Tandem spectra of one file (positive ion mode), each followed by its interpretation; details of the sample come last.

MsmsSpectrum(id="F1", precMz=415.3565, chargeState="1+", ions=[(123.0795, 3, "C8H11O+"), (135.0812, 3, "C9H11O+"), (151.0749, 56, "C9H11O2+"), (165.0898, 5), (177.0927, 18), (191.1054, 18, "C12H15O2+"), (205.1236, 17, "C13H17O2+"), (219.1390, 4, "C14H19O2+ loss of C14H28"), (397.3473, 2), (415.3570, 100, "precursor")])
Interpretation: Composition C28H47O2+; not identified further. RT = 5.2 min.
Structure candidates for C28H46O2 [M+H]+, most likely first: CC(C)=CCCC(C)CCCC(C)CCCC1(C)CCc2cc(O)c(C)c(C)c2O1 (0.15) | CC(C)=CCCC(C)CCCC(C)CCCC1(C)CCc2c(C)c(O)cc(C)c2O1 (0.07) | not listed (0.78)

MsmsSpectrum(id="F2", precMz=586.5053, chargeState="1+", ions=[(235.2052, 13, "C16H27O+"), (253.2146, 13, "C16H29O2+"), (263.2363, 24, "C18H31O+"), (281.2478, 100, "C18H33O2+"), (299.2595, 39, "C18H35O3+"), (317.2685, 77, "C18H37O4+"), (533.4564, 26, "C34H61O4+ loss of 2 H2O + NH3"), (551.4638, 73, "C34H63O5+ loss of H2O + NH3"), (569.4733, 50), (586.5004, 31, "precursor")])
Interpretation: Ion C34H68NO6+, likely [M+NH4]+ of C34H64O6; structure open. RT = 2.3 min

MsmsSpectrum(id="F3", precMz=556.4558, chargeState="1+", ions=[(89.0599, 6), (133.0865, 8), (371.2281, 34), (379.2863, 7), (391.3564, 11, "C26H47O2+ loss of C6H15NO4"), (467.3921, 7, "C32H51O2+ loss of H11NO4"), (485.3964, 8, "C32H53O3+ loss of H9NO3"), (503.4103, 34, "C32H55O4+ loss of 2 H2O + NH3"), (521.4199, 100, "C32H57O5+ loss of H2O + NH3"), (539.4293, 40, "C32H59O6+ loss of NH3")])
Interpretation: Ion formula probably C32H62NO6+. This ion alone may not settle the call. RT = 1.6 min

MsmsSpectrum(id="F4", precMz=810.5215, chargeState="1+", ions=[(184.0728, 9), (339.2882, 9, "C21H39O3+"), (587.4348, 2), (616.1741, 3), (625.5173, 100), (651.5475, 1), (689.5651, 1), (712.5358, 2), (792.5990, 2), (810.5263, 85, "precursor")])
Interpretation: [M+H]+ of PS 38:5, C44H76NO10P (rule-based lipid annotation). RT = 5.6 min

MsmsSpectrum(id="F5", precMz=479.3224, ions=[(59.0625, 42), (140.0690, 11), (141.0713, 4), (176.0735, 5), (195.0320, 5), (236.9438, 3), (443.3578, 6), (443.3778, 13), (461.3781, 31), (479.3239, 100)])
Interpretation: No annotation. RT = 3.4 min

MsmsSpectrum(id="F6", precMz=649.5239, chargeState="1+", ions=[(124.9988, 1), (184.0737, 43, "C5H15NO4P+"), (299.1481, 1), (587.2719, 1), (589.3035, 3), (591.4671, 1), (631.4511, 2), (643.2950, 16), (647.4058, 3), (649.5262, 100, "precursor")])
Interpretation: SM 30:0;O2, C35H73N2O6P, [M+H]+; sphingomyelin by its class-specific fragments. RT = 4.8 min

MsmsSpectrum(id="F7", precMz=492.3236, chargeState="1+", ions=[(251.0485, 20), (307.1100, 36, "C16H20O4P+ loss of C12H27N"), (363.1717, 72, "C20H28O4P+ loss of C8H19N"), (377.0894, 14), (419.2311, 40), (433.1449, 10), (457.3527, 17), (475.2035, 15), (475.2968, 100, "C28H44O4P+ loss of NH3"), (475.3774, 9)])
Interpretation: Ion C28H47NO4P+, likely [M+NH4]+ of C28H43O4P; structure open. RT = 1.9 min.
Structure candidates for C28H43O4P [M+NH4]+, most likely first: bis(2,4-ditert-butylphenyl) hydrogen phosphate, CC(C)(C)c1ccc(OP(=O)(O)Oc2ccc(C(C)(C)C)cc2C(C)(C)C)c(C(C)(C)C)c1 (0.41) | not listed (0.59)

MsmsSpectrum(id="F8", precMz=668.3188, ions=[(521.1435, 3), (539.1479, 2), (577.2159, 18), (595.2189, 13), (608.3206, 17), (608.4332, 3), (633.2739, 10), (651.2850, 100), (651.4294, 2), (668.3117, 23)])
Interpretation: No confident match or formula. RT = 2.0 min

MsmsSpectrum(id="F9", precMz=390.3576, chargeState="1+", ions=[(85.0991, 4), (116.9659, 4), (195.0353, 21), (196.0400, 26), (281.2805, 24), (311.2956, 64, "C20H39O2+ loss of C2H9NO2"), (355.3209, 100, "C22H43O3+ loss of H2O + NH3"), (372.0593, 11), (373.3309, 79, "C22H45O4+ loss of NH3"), (390.3603, 6, "precursor")])
Interpretation: Composition C22H48NO4+; not identified further. RT = 4.3 min

MsmsSpectrum(id="F10", precMz=372.3102, chargeState="1+", ions=[(81.0715, 10), (95.0859, 11, "C7H11+"), (123.1171, 9, "C9H15+"), (161.1284, 15), (245.2274, 60, "C18H29+ loss of C3H13NO4"), (263.2359, 100, "C18H31O+ loss of C3H11NO3"), (337.2732, 63, "C21H37O3+ loss of H2O + NH3"), (355.1038, 12), (355.2831, 54, "C21H39O4+ loss of NH3"), (372.3151, 36, "precursor")])
Interpretation: Composition C21H42NO4+; not identified further. RT = 2.4 min

MsmsSpectrum(id="F11", precMz=416.4090, chargeState="1+", ions=[(135.1165, 5, "C10H15+"), (149.1330, 4, "C11H17+"), (167.1430, 4, "C11H19O+"), (281.2500, 7), (283.2671, 5), (345.3528, 16, "C25H45+ loss of H9NO3"), (363.3605, 44, "C25H47O+ loss of 2 H2O + NH3"), (381.3728, 100, "C25H49O2+ loss of H2O + NH3"), (399.2535, 4), (416.4078, 11, "precursor")])
Interpretation: Ion C25H54NO3+, likely [M+NH4]+ of C25H50O3; structure open. RT = 3.4 min.
Structure candidates for C25H50O3 [M+NH4]+, most likely first: 17-hydroxypentacosanoic acid, CCCCCCCCC(O)CCCCCCCCCCCCCCCC(=O)O (0.07) | 13-hydroxypentacosanoic acid, CCCCCCCCCCCCC(O)CCCCCCCCCCCC(=O)O (in silico) (0.07) | 16-hydroxypentacosanoic acid, CCCCCCCCCC(O)CCCCCCCCCCCCCCC(=O)O (0.06) | 18-hydroxypentacosanoic acid, CCCCCCCC(O)CCCCCCCCCCCCCCCCC(=O)O (0.05) | 15-Hydroxy-pentacosanoic acid, CCCCCCCCCCC(O)CCCCCCCCCCCCCC(=O)O (0.05) | not listed (0.70)

MsmsSpectrum(id="F12", precMz=244.1906, chargeState="1+", ions=[(55.0574, 22), (81.0708, 18, "C6H9+ loss of C7H17NO3"), (83.0885, 14), (95.0874, 12), (121.1024, 15, "C9H13+ loss of C4H13NO3"), (163.1467, 44), (181.1581, 53, "C12H21O+ loss of CH5NO2"), (198.1847, 20, "C12H24NO+ loss of CH2O2"), (227.1637, 93, "C13H23O3+ loss of NH3"), (244.1909, 100, "precursor")])
Interpretation: Composition C13H26NO3+; not identified further. RT = 3.4 min.
Structure candidates for C13H25NO3 [M+H]+, most likely first: 13-amino-13-oxotridecanoic acid, NC(=O)CCCCCCCCCCCC(=O)O (in silico) (0.11) | not listed (0.89)

MsmsSpectrum(id="F13", precMz=428.4094, chargeState="1+", ions=[(83.0855, 17, "C6H11+"), (97.1026, 15), (167.1446, 11), (249.2212, 12), (357.3573, 19), (368.2652, 12), (375.3600, 36, "C26H47O+ loss of 2 H2O + NH3"), (375.3742, 13), (393.3718, 100, "C26H49O2+ loss of H2O + NH3"), (411.3879, 13)])
Interpretation: Composition C26H54NO3+; not identified further. RT = 3.3 min

MsmsSpectrum(id="F14", precMz=586.5060, chargeState="1+", ions=[(253.2164, 26, "C16H29O2+"), (263.2362, 18, "C18H31O+"), (279.2349, 23), (281.2479, 100, "C18H33O2+"), (289.2374, 23, "C16H33O4+"), (299.2528, 41), (317.2696, 74, "C18H37O4+"), (533.4543, 37, "C34H61O4+ loss of 2 H2O + NH3"), (551.4655, 53, "C34H63O5+ loss of H2O + NH3"), (569.4722, 42)])
Interpretation: Ion C34H68NO6+, likely [M+NH4]+ of C34H64O6; structure open. RT = 2.7 min

MsmsSpectrum(id="F15", precMz=597.5086, chargeState="1+", ions=[(59.0626, 20), (263.2389, 21, "C18H31O+"), (281.2476, 100, "C18H33O2+"), (299.2581, 37, "C18H35O3+"), (317.2688, 54, "C18H37O4+"), (544.4825, 20, "C36H64O3+•"), (561.4812, 37), (562.4925, 100, "C36H66O4+•"), (579.5007, 97, "C36H67O5+ loss of H2O"), (580.4986, 21)])
Interpretation: Ion formula probably C36H69O6+. RT = 2.9 min

MsmsSpectrum(id="F16", precMz=574.4803, chargeState="1+", ions=[(59.0622, 7), (216.1063, 3), (277.2162, 5, "C18H29O2+"), (279.2282, 7), (419.4316, 4), (437.4362, 8, "C29H57O2+ loss of C7H7NO2"), (521.4350, 4), (539.4489, 19, "C36H59O3+ loss of H2O + NH3"), (557.4558, 100, "C36H61O4+ loss of NH3"), (574.4764, 41)])
Interpretation: Composition C36H64NO4+; not identified further. RT = 4.1 min

MsmsSpectrum(id="F17", precMz=463.3788, chargeState="1+", ions=[(151.0742, 3), (177.0902, 23, "C11H13O2+"), (179.0713, 3), (399.3567, 12), (403.3563, 16, "C27H47O2+ loss of C2H4O2"), (417.3673, 5), (417.3826, 5), (427.3579, 13, "C29H47O2+ loss of 2 H2O"), (445.3657, 82, "C29H49O3+ loss of H2O"), (463.3752, 100, "precursor")])
Interpretation: Ion C29H51O4+, likely [M+H]+ of C29H50O4; structure open. RT = 3.5 min.
Structure candidates for C29H50O4 [M+H]+, most likely first: CC1=C(C)C(=O)C2(CCC(C)(O)CCCC(C)CCCC(C)CCCC(C)C)OC2(C)C1=O (0.12) | Alpha-Tocospiro A, CC(=O)C1(O)C(C)=C(C)C(=O)C12CCC(C)(CCCC(C)CCCC(C)CCCC(C)C)O2 (0.11) | CC1=C(CCC(C)(O)CCCC(C)CCCC(C)CCCC(C)C)C(=O)C2(C)OC2(C)C1=O (0.11) | CC(=O)C12OC(C)(CCCC(C)CCCC(C)CCCC(C)C)CCC1(O)C(=O)C(C)=C2C (0.05) | CC1=C2CCC(C)(CCCC(C)CCCC(C)CCCC(C)C)OC23OC3(C)C(C)(O)C1=O (0.03) | not listed (0.58)

MsmsSpectrum(id="F18", precMz=373.2952, chargeState="1+", ions=[(83.0891, 5), (85.1030, 5), (95.0858, 5, "C7H11+"), (109.1017, 5, "C8H13+"), (137.0931, 4), (253.2467, 4), (263.2392, 5, "C18H31O+ loss of C3H10O4"), (281.2477, 24, "C18H33O2+ loss of C3H8O3"), (299.2596, 4, "C18H35O3+ loss of C3H6O2"), (355.2820, 100, "C21H39O4+ loss of H2O")])
Interpretation: Composition C21H41O5+; not identified further. RT = 1.3 min

MsmsSpectrum(id="F19", precMz=429.3725, chargeState="1+", ions=[(149.0965, 6, "C10H13O+"), (163.1119, 12, "C11H15O+"), (165.0913, 53, "C10H13O2+"), (177.0910, 7, "C11H13O2+"), (191.1062, 8, "C12H15O2+"), (205.1223, 8, "C13H17O2+"), (219.1378, 5, "C14H19O2+"), (401.3413, 4, "C27H45O2+ loss of C2H4"), (411.3629, 4, "C29H47O+ loss of H2O"), (429.3730, 100, "precursor")])
Interpretation: Composition C29H49O2+; not identified further. RT = 5.6 min

MsmsSpectrum(id="F20", precMz=326.3045, chargeState="1+", ions=[(71.0864, 1, "C5H11+"), (85.1016, 3, "C6H13+"), (88.0762, 13, "C4H10NO+"), (95.0862, 3, "C7H11+"), (99.1220, 1), (149.0271, 2), (175.1378, 1), (309.2239, 1), (326.3050, 100, "precursor")])
Interpretation: Composition C20H40NO2+; not identified further. RT = 3.2 min.
Structure candidates for C20H39NO2 [M+H]+, most likely first: 1-morpholin-4-ylhexadecan-1-one, CCCCCCCCCCCCCCCC(=O)N1CCOCC1 (0.10) | not listed (0.90)

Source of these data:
Organism: Homo sapiens
Study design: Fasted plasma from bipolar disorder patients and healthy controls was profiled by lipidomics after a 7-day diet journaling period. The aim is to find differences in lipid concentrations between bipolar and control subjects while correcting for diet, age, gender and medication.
Material: fasted plasma
Clinical group: healthy control
Method: positive mode QTOF
Data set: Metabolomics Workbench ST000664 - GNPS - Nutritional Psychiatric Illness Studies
